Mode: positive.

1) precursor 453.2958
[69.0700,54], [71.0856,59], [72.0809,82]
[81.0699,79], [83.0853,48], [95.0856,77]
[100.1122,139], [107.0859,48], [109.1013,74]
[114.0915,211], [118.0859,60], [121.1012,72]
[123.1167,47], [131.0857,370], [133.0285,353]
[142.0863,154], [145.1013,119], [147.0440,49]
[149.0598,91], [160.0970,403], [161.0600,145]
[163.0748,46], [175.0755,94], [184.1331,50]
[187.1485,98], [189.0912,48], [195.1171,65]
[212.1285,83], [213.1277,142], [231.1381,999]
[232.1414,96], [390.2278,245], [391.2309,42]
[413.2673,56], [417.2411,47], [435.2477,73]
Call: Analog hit: Berkedrimane B | CC(=O)NC(C(=O)OC1CCC(C)(C)C2CC=C3C(=O)OCC3(O)C12C)C(C)C | [M+NH4]+ | delta +28.0313 | +C2H4. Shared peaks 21, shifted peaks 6. So [M+NH4]+ of C24H37NO6. The link is tentative. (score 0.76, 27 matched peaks). Eluted at 5.0 min.
Assigned peaks: 390.2278 C22H32NO5+ (loss of C2H9NO); 231.1381 C15H19O2+; 213.1277 C15H17O+; 195.1171 C15H15+; 189.0912 C12H13O2+; 187.1485 C14H19+; 175.0755 C11H11O2+; 161.0600 C10H9O2+; 160.0970 C7H14NO3+; 149.0598 C9H9O2+; 147.0440 C9H7O2+; 145.1013 C11H13+; 142.0863 C7H12NO2+; 133.0285 C8H5O2+; 131.0857 C10H11+; 118.0859 C5H12NO2+; 114.0915 C6H12NO+; 107.0859 C8H11+; 100.1122 C6H14N+; 83.0853 C6H11+; 72.0809 C4H10N+; 69.0700 C5H9+

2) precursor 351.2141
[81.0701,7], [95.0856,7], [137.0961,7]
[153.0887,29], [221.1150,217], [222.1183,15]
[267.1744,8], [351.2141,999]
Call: C18H32NaO5+; most likely C18H32O5 as [M+Na]+. No structure assigned. Estimated probability 0.92. Eluted at 5.1 min.
Assigned peaks: 351.2141 precursor; 221.1150 C11H18NaO3+ (loss of C7H14O2); 153.0887 C7H14NaO2+ (loss of C11H18O3)

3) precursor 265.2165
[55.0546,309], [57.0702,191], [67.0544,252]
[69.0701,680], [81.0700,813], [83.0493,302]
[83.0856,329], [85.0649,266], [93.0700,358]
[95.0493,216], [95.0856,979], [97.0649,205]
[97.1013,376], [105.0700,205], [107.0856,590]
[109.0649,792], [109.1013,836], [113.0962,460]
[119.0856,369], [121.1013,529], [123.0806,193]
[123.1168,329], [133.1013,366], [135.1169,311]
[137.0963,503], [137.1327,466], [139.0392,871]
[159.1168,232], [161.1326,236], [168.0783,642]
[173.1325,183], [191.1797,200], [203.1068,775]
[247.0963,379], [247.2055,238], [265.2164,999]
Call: Ion formula C17H29O2+; adduct and structure open. Estimated probability 1.00. Eluted at 5.1 min.
Chance of each structure for C17H28O2 [M+H]+: 3,7,11-Trimethyl-2,6,10-dodecatrienyl acetate, CC(=O)OCC=C(C)CCC=C(C)CCC=C(C)C 40%; methyl 3,7,11-trimethyltrideca-2,4,10-trienoate, CCC(C)=CCCC(C)CC=CC(C)=CC(=O)OC 4%; methyl 3,7,10,11-tetramethyldodeca-2,4,10-trienoate, COC(=O)C=C(C)C=CCC(C)CCC(C)=C(C)C 4%; not listed 52%
Assigned peaks: 265.2164 precursor; 247.2055 C17H27O+ (loss of H2O); 191.1797 C14H23+ (loss of C3H6O2); 161.1326 C12H17+ (loss of C5H12O2); 137.1327 C10H17+ (loss of C7H12O2); 137.0963 C9H13O+ (loss of C8H16O); 135.1169 C10H15+ (loss of C7H14O2); 133.1013 C10H13+ (loss of C7H16O2); 123.1168 C9H15+ (loss of C8H14O2); 123.0806 C8H11O+ (loss of C9H18O); 119.0856 C9H11+ (loss of C8H18O2); 113.0962 C7H13O+ (loss of C10H16O); 109.1013 C8H13+ (loss of C9H16O2); 109.0649 C7H9O+ (loss of C10H20O); 107.0856 C8H11+ (loss of C9H18O2); 105.0700 C8H9+ (loss of C9H20O2); 97.1013 C7H13+ (loss of C10H16O2); 97.0649 C6H9O+ (loss of C11H20O); 95.0856 C7H11+ (loss of C10H18O2); 95.0493 C6H7O+ (loss of C11H22O); 93.0700 C7H9+ (loss of C10H20O2); 85.0649 C5H9O+ (loss of C12H20O); 83.0856 C6H11+ (loss of C11H18O2); 83.0493 C5H7O+ (loss of C12H22O); 81.0700 C6H9+ (loss of C11H20O2); 69.0701 C5H9+ (loss of C12H20O2); 67.0544 C5H7+ (loss of C12H22O2); 57.0702 C4H9+; 55.0546 C4H7+

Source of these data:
Organism or sample type: Alternaria
Instrument: Q Exactive
Preparation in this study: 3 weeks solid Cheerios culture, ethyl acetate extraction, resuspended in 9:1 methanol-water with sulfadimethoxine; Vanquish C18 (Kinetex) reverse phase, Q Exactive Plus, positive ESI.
Material: fungal culture extract
Time: 3 weeks
Extract: ethyl acetate
Method: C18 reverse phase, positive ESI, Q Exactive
Project: Chemical and Genetic Fungal Diversity
Accession: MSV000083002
